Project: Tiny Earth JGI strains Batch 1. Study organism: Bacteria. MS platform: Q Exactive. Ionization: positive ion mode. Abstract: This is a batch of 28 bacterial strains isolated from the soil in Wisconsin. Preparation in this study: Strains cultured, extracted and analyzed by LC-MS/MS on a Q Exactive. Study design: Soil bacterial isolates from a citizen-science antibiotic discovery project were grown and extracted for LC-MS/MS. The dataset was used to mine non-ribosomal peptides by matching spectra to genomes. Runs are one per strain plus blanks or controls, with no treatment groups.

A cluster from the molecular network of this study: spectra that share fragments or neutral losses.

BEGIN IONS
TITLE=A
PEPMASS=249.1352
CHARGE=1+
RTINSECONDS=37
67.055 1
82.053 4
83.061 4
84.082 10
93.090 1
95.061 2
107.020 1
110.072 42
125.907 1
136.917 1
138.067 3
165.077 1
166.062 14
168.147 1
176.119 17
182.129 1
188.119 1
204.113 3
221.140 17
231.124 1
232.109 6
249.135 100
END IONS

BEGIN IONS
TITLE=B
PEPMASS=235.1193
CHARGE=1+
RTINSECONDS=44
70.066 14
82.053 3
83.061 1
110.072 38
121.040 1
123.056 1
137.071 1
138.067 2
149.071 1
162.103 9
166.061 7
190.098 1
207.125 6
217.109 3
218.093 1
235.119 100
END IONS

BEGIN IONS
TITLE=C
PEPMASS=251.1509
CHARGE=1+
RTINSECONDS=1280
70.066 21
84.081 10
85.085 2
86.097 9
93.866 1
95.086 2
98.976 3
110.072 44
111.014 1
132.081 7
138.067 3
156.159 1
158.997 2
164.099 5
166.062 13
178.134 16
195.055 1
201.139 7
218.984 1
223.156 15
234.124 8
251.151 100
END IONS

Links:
A vs B: delta m/z 14.016, +CH2
C vs B: delta m/z 16.032, +CH4

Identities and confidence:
B: C11H14N4O2, seen as [M+H]+. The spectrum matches Cyclo(his-pro), c1ncc(CC2NC(=O)C3CCCN3C2=O)[nH]1 (MSI level 2).
A: Assigned ions: 176.119 C10H14N3+, 110.072 C5H8N3+. Composition C12H17N4O2+; not identified further. (p = 1.00)
C: Composition C12H19N4O2+; not identified further.
